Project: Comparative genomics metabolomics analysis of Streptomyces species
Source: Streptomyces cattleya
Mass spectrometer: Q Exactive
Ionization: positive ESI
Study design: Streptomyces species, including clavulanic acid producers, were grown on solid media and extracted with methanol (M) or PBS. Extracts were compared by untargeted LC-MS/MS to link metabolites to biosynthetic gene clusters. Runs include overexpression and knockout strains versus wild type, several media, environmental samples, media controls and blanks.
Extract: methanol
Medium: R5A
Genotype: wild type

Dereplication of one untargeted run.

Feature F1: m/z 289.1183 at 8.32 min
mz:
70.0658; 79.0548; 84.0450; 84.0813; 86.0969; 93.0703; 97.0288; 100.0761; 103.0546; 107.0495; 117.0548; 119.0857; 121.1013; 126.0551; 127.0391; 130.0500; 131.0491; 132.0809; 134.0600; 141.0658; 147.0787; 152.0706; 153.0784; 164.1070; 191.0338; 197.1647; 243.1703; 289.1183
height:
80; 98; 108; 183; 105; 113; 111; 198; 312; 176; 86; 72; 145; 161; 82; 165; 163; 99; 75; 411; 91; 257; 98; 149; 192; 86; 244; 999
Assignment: C15H17N2O4+; most likely C15H16N2O4 as [M+H]+. No structure assigned. Confidence 0.84.
Fragment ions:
- 289.1183 = C15H17N2O4+ (precursor)
- 191.0338 = C10H7O4+ loss of C5H10N2
- 164.1070 = C10H14NO+
- 153.0784 = C8H11NO2+•
- 152.0706 = C8H10NO2+
- 141.0658 = C6H9N2O2+
- 134.0600 = C8H8NO+
- 132.0809 = C9H10N+
- 131.0491 = C9H7O+
- 130.0500 = C5H8NO3+
- 127.0391 = C6H7O3+
- 126.0551 = C6H8NO2+
- 121.1013 = C9H13+
- 119.0857 = C9H11+
- 117.0548 = C5H9O3+
- 107.0495 = C7H7O+
- 103.0546 = C8H7+
- 100.0761 = C5H10NO+
- 97.0288 = C5H5O2+
- 93.0703 = C7H9+
- 86.0969 = C5H12N+
- 84.0813 = C5H10N+
- 84.0450 = C4H6NO+
- 79.0548 = C6H7+
- 70.0658 = C4H8N+

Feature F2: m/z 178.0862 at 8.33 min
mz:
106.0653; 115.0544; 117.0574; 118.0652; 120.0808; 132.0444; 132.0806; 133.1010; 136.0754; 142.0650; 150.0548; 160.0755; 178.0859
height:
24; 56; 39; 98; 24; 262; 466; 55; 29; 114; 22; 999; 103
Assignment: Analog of N-Methylanthranilic Acid (CNc1ccccc1C(=O)O); mass difference +26.0157, +C2H2. Ion C10H12NO2+, neutral C10H11NO2. The scaffold is a hypothesis.
Fragment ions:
- 178.0859 = C10H12NO2+ (precursor)
- 160.0755 = C10H10NO+ loss of H2O
- 142.0650 = C10H8N+ loss of 2 H2O
- 132.0806 = C9H10N+ loss of CH2O2
- 132.0444 = C8H6NO+ loss of C2H6O
- 115.0544 = C9H7+ loss of CH5NO2
- 106.0653 = C7H8N+ loss of C3H4O2

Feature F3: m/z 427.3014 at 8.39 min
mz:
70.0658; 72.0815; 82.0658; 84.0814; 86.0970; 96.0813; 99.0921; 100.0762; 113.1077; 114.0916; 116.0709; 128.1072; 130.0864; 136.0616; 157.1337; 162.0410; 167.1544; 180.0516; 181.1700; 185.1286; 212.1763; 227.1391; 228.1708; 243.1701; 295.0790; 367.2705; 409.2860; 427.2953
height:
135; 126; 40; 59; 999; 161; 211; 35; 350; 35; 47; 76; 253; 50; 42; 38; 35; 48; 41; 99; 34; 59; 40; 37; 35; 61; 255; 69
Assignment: leupeptin, CC(=O)NC(CC(C)C)C(=O)NC(CC(C)C)C(=O)NC(C=O)CCCNC(=N)N or a close isomer (C20H38N6O4, [M+H]+). Likely class: Carboxylic acids and derivatives. Confidence 0.93.
Fragment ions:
- 367.2705 = C19H35N4O3+ loss of CH4N2O
- 227.1391 = C11H19N2O3+
- 185.1286 = C9H17N2O2+
- 181.1700 = C11H21N2+
- 180.0516 = C6H6N5O2+
- 157.1337 = C8H17N2O+
- 130.0864 = C6H12NO2+
- 128.1072 = C7H14NO+
- 116.0709 = C5H10NO2+
- 113.1077 = C6H13N2+
- 99.0921 = C5H11N2+
- 96.0813 = C6H10N+
- 86.0970 = C5H12N+
- 84.0814 = C5H10N+
- 72.0815 = C4H10N+
- 70.0658 = C4H8N+

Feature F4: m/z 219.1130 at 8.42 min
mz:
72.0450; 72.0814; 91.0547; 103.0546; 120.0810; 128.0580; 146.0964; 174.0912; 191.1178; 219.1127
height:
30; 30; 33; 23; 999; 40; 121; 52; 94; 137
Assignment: The ion is C12H15N2O2+. Likely class: Carboxylic acids and derivatives. Confidence 1.00.
Fragment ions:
- 219.1127 = C12H15N2O2+ (precursor)
- 191.1178 = C11H15N2O+ loss of CO
- 174.0912 = C11H12NO+ loss of CH3NO
- 146.0964 = C10H12N+ loss of C2H3NO2
- 120.0810 = C8H10N+ loss of C4H5NO2
Candidates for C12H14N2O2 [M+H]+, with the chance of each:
- 0.46 Cyclo(L-Phe-Ala), CC1NC(=O)C(Cc2ccccc2)NC1=O
- 0.54 something else

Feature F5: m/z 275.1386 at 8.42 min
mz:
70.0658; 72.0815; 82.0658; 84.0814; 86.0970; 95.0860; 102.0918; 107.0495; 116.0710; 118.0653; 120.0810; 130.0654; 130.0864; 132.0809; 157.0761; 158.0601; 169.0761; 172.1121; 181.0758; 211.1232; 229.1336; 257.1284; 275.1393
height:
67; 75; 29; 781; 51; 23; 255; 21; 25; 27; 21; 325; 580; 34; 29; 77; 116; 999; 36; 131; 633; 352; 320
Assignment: The ion is C15H19N2O3+. Confidence 1.00.
Fragment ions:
- 275.1393 = C15H19N2O3+ (precursor)
- 257.1284 = C15H17N2O2+ loss of H2O
- 229.1336 = C14H17N2O+ loss of CH2O2
- 211.1232 = C14H15N2+ loss of CH2O2 + H2O
- 172.1121 = C12H14N+
- 169.0761 = C11H9N2+
- 158.0601 = C10H8NO+
- 130.0864 = C6H12NO2+
- 130.0654 = C9H8N+
- 102.0918 = C5H12NO+
- 86.0970 = C5H12N+
- 84.0814 = C5H10N+
- 72.0815 = C4H10N+
- 70.0658 = C4H8N+

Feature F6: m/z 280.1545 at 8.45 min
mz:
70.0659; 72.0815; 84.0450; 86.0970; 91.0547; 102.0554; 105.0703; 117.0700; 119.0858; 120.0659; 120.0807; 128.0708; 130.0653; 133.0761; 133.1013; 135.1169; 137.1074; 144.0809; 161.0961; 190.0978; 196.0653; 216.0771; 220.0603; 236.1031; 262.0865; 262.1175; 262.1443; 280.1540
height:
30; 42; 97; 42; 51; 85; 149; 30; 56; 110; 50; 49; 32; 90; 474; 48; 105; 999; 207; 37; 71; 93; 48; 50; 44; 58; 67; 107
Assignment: The ion is C15H22NO4+. Confidence 1.00.
Fragment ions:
- 280.1540 = C15H22NO4+ (precursor)
- 262.1443 = C15H20NO3+ loss of H2O
- 161.0961 = C11H13O+
- 144.0809 = C10H10N+
- 135.1169 = C10H15+
- 133.1013 = C10H13+
- 128.0708 = C6H10NO2+
- 120.0807 = C8H10N+
- 120.0659 = C4H10NO3+
- 119.0858 = C9H11+
- 105.0703 = C8H9+
- 102.0554 = C4H8NO2+
- 91.0547 = C7H7+
- 86.0970 = C5H12N+
- 84.0450 = C4H6NO+
- 72.0815 = C4H10N+

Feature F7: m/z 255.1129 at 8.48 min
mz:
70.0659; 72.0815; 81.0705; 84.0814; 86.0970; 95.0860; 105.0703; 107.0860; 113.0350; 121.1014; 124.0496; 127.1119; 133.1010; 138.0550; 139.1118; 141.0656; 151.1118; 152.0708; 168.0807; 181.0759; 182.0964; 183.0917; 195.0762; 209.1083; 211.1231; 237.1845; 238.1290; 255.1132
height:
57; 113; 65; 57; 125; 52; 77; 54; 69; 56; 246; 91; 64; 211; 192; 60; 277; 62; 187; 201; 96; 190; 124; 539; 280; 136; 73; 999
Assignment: C15H15N2O2+; most likely C15H14N2O2 as [M+H]+. No structure assigned. Confidence 0.71.
Fragment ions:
- 255.1132 = C15H15N2O2+ (precursor)
- 211.1231 = C14H15N2+ loss of CO2
- 209.1083 = C14H13N2+ loss of CH2O2
- 183.0917 = C12H11N2+ loss of C3H4O2
- 182.0964 = C13H12N+ loss of C2H3NO2
- 181.0759 = C12H9N2+ loss of C3H6O2
- 168.0807 = C12H10N+ loss of C3H5NO2
- 152.0708 = C8H10NO2+
- 141.0656 = C6H9N2O2+
- 138.0550 = C7H8NO2+
- 113.0350 = C4H5N2O2+
- 107.0860 = C8H11+
- 105.0703 = C8H9+
- 95.0860 = C7H11+
- 84.0814 = C5H10N+
- 81.0705 = C6H9+
- 70.0659 = C4H8N+

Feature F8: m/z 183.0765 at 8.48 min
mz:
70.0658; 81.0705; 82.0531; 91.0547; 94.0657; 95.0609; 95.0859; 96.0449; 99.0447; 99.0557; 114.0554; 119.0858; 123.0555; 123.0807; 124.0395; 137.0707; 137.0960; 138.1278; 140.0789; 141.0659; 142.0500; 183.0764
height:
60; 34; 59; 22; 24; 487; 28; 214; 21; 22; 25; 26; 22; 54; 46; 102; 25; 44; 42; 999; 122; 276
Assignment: C8H11N2O3+; most likely C8H10N2O3 as [M+H]+. No structure assigned. Likely class: Carboxylic acids and derivatives. Confidence 0.71.
Fragment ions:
- 183.0764 = C8H11N2O3+ (precursor)
- 142.0500 = C6H8NO3+ loss of C2H3N
- 141.0659 = C6H9N2O2+ loss of C2H2O
- 137.0707 = C7H9N2O+ loss of CH2O2
- 124.0395 = C6H6NO2+ loss of C2H5NO
- 96.0449 = C5H6NO+ loss of C3H5NO2
- 95.0609 = C5H7N2+ loss of C3H4O3
- 70.0658 = C4H8N+

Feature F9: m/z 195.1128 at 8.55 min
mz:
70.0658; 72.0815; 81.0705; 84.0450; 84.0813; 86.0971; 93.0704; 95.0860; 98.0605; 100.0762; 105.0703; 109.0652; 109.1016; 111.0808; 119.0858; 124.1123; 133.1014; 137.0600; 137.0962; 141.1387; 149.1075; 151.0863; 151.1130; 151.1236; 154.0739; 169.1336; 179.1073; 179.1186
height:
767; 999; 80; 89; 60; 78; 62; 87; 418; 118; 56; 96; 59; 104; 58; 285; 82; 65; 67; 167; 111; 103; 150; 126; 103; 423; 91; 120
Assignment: The ion is C10H15N2O2+. Confidence 0.94.
Fragment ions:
- 154.0739 = C7H10N2O2+•
- 151.1236 = C9H15N2+ loss of CO2
- 151.0863 = C8H11N2O+ loss of C2H4O
- 149.1075 = C9H13N2+ loss of CH2O2
- 137.0962 = C9H13O+ loss of CH2N2O
- 137.0600 = C8H9O2+ loss of C2H6N2
- 124.1123 = C8H14N+ loss of C2HNO2
- 119.0858 = C9H11+ loss of CH4N2O2
- 111.0808 = C7H11O+ loss of C3H4N2O
- 109.1016 = C8H13+ loss of C2H2N2O2
- 109.0652 = C7H9O+ loss of C3H6N2O
- 105.0703 = C8H9+ loss of C2H6N2O2
- 100.0762 = C5H10NO+ loss of C5H5NO
- 98.0605 = C5H8NO+ loss of C5H7NO
- 95.0860 = C7H11+
- 93.0704 = C7H9+
- 86.0971 = C5H12N+
- 84.0813 = C5H10N+
- 84.0450 = C4H6NO+
- 81.0705 = C6H9+
- 72.0815 = C4H10N+
- 70.0658 = C4H8N+
Candidates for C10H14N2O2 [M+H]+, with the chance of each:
- 0.35 O=C1C2CCCN2C(=O)C2CCCN12
- 0.07 C=CCC1NC(=O)C2CCCN2C1=O
- 0.05 3,6-bis(prop-2-enyl)piperazine-2,5-dione, C=CCC1NC(=O)C(CC=C)NC1=O
- 0.53 something else

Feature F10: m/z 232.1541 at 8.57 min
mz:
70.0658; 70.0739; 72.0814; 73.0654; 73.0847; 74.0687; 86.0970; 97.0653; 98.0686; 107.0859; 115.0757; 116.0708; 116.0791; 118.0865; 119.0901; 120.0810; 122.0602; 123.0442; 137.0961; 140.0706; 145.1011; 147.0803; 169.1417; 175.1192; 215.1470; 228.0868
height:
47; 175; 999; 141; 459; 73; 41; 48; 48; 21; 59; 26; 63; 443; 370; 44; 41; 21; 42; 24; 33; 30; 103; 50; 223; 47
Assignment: The ion is C11H22NO4+. Likely class: Carboxylic acids and derivatives. Confidence 0.99.
Fragment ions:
- 137.0961 = C9H13O+ loss of C2H9NO3
- 122.0602 = C7H8NO+
- 120.0810 = C8H10N+
- 118.0865 = C5H12NO2+
- 115.0757 = C6H11O2+
- 97.0653 = C6H9O+
- 86.0970 = C5H12N+
- 73.0654 = C4H9O+
- 72.0814 = C4H10N+
- 70.0658 = C4H8N+

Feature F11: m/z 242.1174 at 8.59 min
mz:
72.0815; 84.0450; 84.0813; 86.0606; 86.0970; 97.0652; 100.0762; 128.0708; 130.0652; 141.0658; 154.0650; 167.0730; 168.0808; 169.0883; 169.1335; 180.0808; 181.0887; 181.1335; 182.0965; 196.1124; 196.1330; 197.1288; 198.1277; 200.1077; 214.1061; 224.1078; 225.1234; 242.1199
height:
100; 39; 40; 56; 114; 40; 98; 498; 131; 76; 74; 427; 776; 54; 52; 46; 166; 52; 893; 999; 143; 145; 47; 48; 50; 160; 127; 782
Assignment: Unknown.

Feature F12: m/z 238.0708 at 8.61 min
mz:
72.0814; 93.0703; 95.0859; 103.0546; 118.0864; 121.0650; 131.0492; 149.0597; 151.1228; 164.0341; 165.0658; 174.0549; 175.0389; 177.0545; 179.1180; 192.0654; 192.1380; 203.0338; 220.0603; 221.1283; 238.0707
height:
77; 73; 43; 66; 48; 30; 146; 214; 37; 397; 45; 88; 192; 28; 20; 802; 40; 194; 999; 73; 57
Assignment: C11H12NO5+; most likely C11H11NO5 as [M+H]+. No structure assigned. Likely class: Organooxygen compounds. Confidence 0.98.
Fragment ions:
- 238.0707 = C11H12NO5+ (precursor)
- 220.0603 = C11H10NO4+ loss of H2O
- 203.0338 = C11H7O4+ loss of H2O + NH3
- 192.0654 = C10H10NO3+ loss of CH2O2
- 175.0389 = C10H7O3+ loss of CH5NO2
- 174.0549 = C10H8NO2+ loss of CH2O2 + H2O
- 164.0341 = C8H6NO3+ loss of C3H6O2
- 149.0597 = C9H9O2+ loss of C2H3NO3
- 131.0492 = C9H7O+
- 103.0546 = C8H7+
- 93.0703 = C7H9+

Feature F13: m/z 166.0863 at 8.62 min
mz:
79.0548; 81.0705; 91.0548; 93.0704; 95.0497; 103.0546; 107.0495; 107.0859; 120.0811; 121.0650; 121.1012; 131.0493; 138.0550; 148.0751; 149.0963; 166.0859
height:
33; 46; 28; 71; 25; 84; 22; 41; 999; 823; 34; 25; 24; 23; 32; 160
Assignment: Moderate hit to Phenylalanine, NC(Cc1ccccc1)C(=O)O; C9H11NO2 as [M+H]+. The formula is firmer than the structure.
Fragment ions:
- 166.0859 = C9H12NO2+ (precursor)
- 131.0493 = C9H7O+ loss of H2O + NH3
- 120.0811 = C8H10N+ loss of CH2O2
- 107.0495 = C7H7O+ loss of C2H5NO
- 103.0546 = C8H7+ loss of CH5NO2
- 93.0704 = C7H9+ loss of C2H3NO2
- 91.0548 = C7H7+ loss of C2H5NO2
- 79.0548 = C6H7+ loss of C3H5NO2

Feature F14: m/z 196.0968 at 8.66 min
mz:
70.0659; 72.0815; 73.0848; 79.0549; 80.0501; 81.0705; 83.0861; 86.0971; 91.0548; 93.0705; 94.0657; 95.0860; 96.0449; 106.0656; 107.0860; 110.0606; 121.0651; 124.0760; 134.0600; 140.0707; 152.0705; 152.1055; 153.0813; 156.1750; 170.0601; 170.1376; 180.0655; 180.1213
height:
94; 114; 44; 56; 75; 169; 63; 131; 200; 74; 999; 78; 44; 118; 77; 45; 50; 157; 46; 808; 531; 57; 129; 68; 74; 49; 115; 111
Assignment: The ion is C10H14NO3+. Confidence 1.00.
Fragment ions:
- 180.0655 = C9H10NO3+ loss of CH4
- 152.0705 = C8H10NO2+ loss of C2H4O
- 140.0707 = C7H10NO2+ loss of C3H4O
- 134.0600 = C8H8NO+ loss of C2H6O2
- 124.0760 = C7H10NO+ loss of C3H4O2
- 121.0651 = C8H9O+ loss of C2H5NO2
- 110.0606 = C6H8NO+ loss of C4H6O2
- 107.0860 = C8H11+ loss of C2H3NO3
- 106.0656 = C7H8N+ loss of C3H6O3
- 96.0449 = C5H6NO+
- 95.0860 = C7H11+
- 94.0657 = C6H8N+
- 93.0705 = C7H9+
- 91.0548 = C7H7+
- 83.0861 = C6H11+
- 81.0705 = C6H9+
- 80.0501 = C5H6N+
- 79.0549 = C6H7+
- 72.0815 = C4H10N+
- 70.0659 = C4H8N+

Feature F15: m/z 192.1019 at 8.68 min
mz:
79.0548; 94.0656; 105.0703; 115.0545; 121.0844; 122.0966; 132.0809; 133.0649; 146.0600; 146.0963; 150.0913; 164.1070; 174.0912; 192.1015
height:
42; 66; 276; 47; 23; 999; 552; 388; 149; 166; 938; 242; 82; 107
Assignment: The ion is C11H14NO2+. Confidence 1.00.
Fragment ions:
- 192.1015 = C11H14NO2+ (precursor)
- 174.0912 = C11H12NO+ loss of H2O
- 164.1070 = C10H14NO+ loss of CO
- 150.0913 = C9H12NO+ loss of C2H2O
- 146.0963 = C10H12N+ loss of CH2O2
- 146.0600 = C9H8NO+ loss of C2H6O
- 133.0649 = C9H9O+ loss of C2H5NO
- 132.0809 = C9H10N+ loss of C2H4O2
- 122.0966 = C8H12N+ loss of C3H2O2
- 115.0545 = C9H7+ loss of C2H7NO2
- 105.0703 = C8H9+ loss of C3H5NO2
- 94.0656 = C6H8N+ loss of C5H6O2
- 79.0548 = C6H7+

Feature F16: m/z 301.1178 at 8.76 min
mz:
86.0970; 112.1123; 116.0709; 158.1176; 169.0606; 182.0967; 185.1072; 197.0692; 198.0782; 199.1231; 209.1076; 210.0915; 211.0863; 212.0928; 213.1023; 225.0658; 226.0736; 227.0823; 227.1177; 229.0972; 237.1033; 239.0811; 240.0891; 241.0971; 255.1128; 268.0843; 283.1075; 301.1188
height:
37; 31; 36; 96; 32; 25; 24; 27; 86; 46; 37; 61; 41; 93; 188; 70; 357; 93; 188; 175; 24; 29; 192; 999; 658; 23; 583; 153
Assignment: C16H17N2O4+; most likely C16H16N2O4 as [M+H]+. No structure assigned. Confidence 0.89.
Fragment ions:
- 301.1188 = C16H17N2O4+ (precursor)
- 283.1075 = C16H15N2O3+ loss of H2O
- 255.1128 = C15H15N2O2+ loss of CH2O2
- 241.0971 = C14H13N2O2+ loss of C2H4O2
- 240.0891 = C14H12N2O2+•
- 229.0972 = C13H13N2O2+ loss of C3H4O2
- 227.1177 = C14H15N2O+ loss of C2H2O3
- 227.0823 = C13H11N2O2+ loss of C3H6O2
- 226.0736 = C13H10N2O2+•
- 225.0658 = C13H9N2O2+ loss of C3H8O2
- 213.1023 = C13H13N2O+ loss of C3H4O3
- 212.0928 = C10H14NO4+ loss of C6H3N
- 211.0863 = C13H11N2O+ loss of C3H6O3
- 210.0915 = C14H12NO+ loss of C2H5NO3
- 199.1231 = C13H15N2+
Candidates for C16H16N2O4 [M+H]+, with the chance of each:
- 0.16 C=CC1=C(C)C(=CC2=NC(=O)C(CCC(=O)O)=C2C)NC1=O
- 0.84 something else

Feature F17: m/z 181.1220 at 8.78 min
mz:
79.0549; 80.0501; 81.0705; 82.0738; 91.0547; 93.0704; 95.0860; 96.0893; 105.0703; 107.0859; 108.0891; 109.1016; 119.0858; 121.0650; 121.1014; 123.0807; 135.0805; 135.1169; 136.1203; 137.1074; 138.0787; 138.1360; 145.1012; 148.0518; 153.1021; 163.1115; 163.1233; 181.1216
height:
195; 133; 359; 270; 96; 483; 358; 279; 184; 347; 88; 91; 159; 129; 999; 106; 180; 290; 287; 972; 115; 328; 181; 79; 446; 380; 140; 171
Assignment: The ion is C11H17O2+. Confidence 1.00.
Fragment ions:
- 181.1216 = C11H17O2+ (precursor)
- 163.1115 = C11H15O+ loss of H2O
- 145.1012 = C11H13+ loss of 2 H2O
- 135.1169 = C10H15+ loss of CH2O2
- 135.0805 = C9H11O+ loss of C2H6O
- 123.0807 = C8H11O+ loss of C3H6O
- 121.1014 = C9H13+ loss of C2H4O2
- 121.0650 = C8H9O+ loss of C3H8O
- 119.0858 = C9H11+ loss of C2H6O2
- 109.1016 = C8H13+ loss of C3H4O2
- 107.0859 = C8H11+ loss of C3H6O2
- 105.0703 = C8H9+ loss of C3H8O2
- 95.0860 = C7H11+ loss of C4H6O2
- 93.0704 = C7H9+ loss of C4H8O2
- 91.0547 = C7H7+ loss of C4H10O2
- 81.0705 = C6H9+
- 79.0549 = C6H7+
Candidates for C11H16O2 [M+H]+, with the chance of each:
- 0.34 Dihydroactinidiolide, CC1(C)CCCC2(C)OC(=O)C=C12
- 0.12 3a,6,6-trimethyl-4,5-dihydro-3H-1-benzofuran-2-one, CC1(C)C=C2OC(=O)CC2(C)CC1
- 0.54 something else

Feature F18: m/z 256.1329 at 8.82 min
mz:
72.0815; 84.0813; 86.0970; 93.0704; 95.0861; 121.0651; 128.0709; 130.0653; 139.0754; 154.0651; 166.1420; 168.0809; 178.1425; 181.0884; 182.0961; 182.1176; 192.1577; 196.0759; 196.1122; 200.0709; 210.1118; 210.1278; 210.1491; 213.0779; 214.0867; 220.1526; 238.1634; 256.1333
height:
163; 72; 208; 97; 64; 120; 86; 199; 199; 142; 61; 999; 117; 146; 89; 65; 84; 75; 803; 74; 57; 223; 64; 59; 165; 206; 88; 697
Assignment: The ion is C16H18NO2+. Confidence 0.99.
Fragment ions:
- 256.1333 = C16H18NO2+ (precursor)
- 214.0867 = C13H12NO2+ loss of C3H6
- 210.1278 = C15H16N+ loss of CH2O2
- 200.0709 = C12H10NO2+ loss of C4H8
- 196.1122 = C14H14N+ loss of C2H4O2
- 196.0759 = C13H10NO+ loss of C3H8O
- 182.0961 = C13H12N+ loss of C3H6O2
- 181.0884 = C13H11N+•
- 168.0809 = C12H10N+ loss of C4H8O2
- 154.0651 = C11H8N+
- 139.0754 = C8H11O2+
- 130.0653 = C9H8N+
- 128.0709 = C6H10NO2+
- 121.0651 = C8H9O+
- 95.0861 = C7H11+
- 93.0704 = C7H9+
- 86.0970 = C5H12N+
- 84.0813 = C5H10N+
- 72.0815 = C4H10N+

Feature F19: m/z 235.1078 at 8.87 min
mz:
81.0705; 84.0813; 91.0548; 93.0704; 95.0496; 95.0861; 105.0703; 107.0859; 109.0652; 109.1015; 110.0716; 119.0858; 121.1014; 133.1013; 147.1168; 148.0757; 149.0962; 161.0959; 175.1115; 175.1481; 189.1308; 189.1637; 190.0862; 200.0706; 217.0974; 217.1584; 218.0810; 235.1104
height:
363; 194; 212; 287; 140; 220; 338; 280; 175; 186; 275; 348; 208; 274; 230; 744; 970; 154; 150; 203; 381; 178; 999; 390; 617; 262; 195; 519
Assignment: No confident match or formula.

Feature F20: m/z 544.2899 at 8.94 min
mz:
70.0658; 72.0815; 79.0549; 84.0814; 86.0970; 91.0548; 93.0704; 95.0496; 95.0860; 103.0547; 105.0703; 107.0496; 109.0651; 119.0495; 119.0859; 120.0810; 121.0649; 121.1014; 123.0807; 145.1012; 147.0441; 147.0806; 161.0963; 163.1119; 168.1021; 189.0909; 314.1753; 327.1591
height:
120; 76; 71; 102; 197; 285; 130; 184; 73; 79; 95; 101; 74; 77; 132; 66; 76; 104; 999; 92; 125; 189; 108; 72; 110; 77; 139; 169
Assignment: The ion is C30H42NO8+. Confidence 0.98.
Fragment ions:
- 327.1591 = C20H23O4+
- 314.1753 = C19H24NO3+
- 189.0909 = C12H13O2+
- 168.1021 = C9H14NO2+
- 163.1119 = C11H15O+
- 161.0963 = C11H13O+
- 147.0806 = C10H11O+
- 147.0441 = C9H7O2+
- 145.1012 = C11H13+
- 123.0807 = C8H11O+
- 121.1014 = C9H13+
- 121.0649 = C8H9O+
- 120.0810 = C8H10N+
- 119.0859 = C9H11+
- 119.0495 = C8H7O+
- 109.0651 = C7H9O+
- 107.0496 = C7H7O+
- 105.0703 = C8H9+
- 103.0547 = C8H7+
- 95.0860 = C7H11+
- 95.0496 = C6H7O+
- 93.0704 = C7H9+
- 91.0548 = C7H7+
- 86.0970 = C5H12N+
- 84.0814 = C5H10N+
- 79.0549 = C6H7+
- 72.0815 = C4H10N+
- 70.0658 = C4H8N+

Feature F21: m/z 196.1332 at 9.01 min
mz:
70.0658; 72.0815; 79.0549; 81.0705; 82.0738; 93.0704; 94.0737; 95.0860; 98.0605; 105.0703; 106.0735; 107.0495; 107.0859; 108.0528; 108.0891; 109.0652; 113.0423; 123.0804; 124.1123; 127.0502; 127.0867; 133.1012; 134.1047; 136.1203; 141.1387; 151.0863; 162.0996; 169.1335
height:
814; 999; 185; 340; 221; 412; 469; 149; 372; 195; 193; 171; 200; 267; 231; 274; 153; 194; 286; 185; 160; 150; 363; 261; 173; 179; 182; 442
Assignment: The ion is C11H18NO2+. Confidence 0.98.
Fragment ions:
- 133.1012 = C10H13+ loss of CH5NO2
- 124.1123 = C8H14N+ loss of C3H4O2
- 123.0804 = C8H11O+ loss of C3H7NO
- 109.0652 = C7H9O+ loss of C4H9NO
- 107.0859 = C8H11+ loss of C3H7NO2
- 107.0495 = C7H7O+ loss of C4H11NO
- 105.0703 = C8H9+ loss of C3H9NO2
- 98.0605 = C5H8NO+ loss of C6H10O
- 95.0860 = C7H11+
- 93.0704 = C7H9+
- 81.0705 = C6H9+
- 79.0549 = C6H7+
- 72.0815 = C4H10N+
- 70.0658 = C4H8N+

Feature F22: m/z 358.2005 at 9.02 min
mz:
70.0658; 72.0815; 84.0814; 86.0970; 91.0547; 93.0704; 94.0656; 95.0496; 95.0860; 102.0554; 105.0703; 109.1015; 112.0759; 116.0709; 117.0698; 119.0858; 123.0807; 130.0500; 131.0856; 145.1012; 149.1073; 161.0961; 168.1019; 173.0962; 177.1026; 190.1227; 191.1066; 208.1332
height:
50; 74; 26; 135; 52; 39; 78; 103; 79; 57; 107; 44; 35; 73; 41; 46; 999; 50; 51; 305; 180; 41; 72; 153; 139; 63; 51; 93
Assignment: The ion is C21H28NO4+. Confidence 0.93.
Fragment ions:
- 208.1332 = C12H18NO2+
- 191.1066 = C12H15O2+
- 190.1227 = C12H16NO+
- 173.0962 = C12H13O+
- 168.1019 = C9H14NO2+
- 161.0961 = C11H13O+
- 145.1012 = C11H13+
- 131.0856 = C10H11+
- 130.0500 = C5H8NO3+
- 123.0807 = C8H11O+
- 119.0858 = C9H11+
- 117.0698 = C9H9+
- 116.0709 = C5H10NO2+
- 109.1015 = C8H13+
- 105.0703 = C8H9+
- 102.0554 = C4H8NO2+
- 95.0860 = C7H11+
- 95.0496 = C6H7O+
- 94.0656 = C6H8N+
- 91.0547 = C7H7+
- 86.0970 = C5H12N+
- 72.0815 = C4H10N+
- 70.0658 = C4H8N+
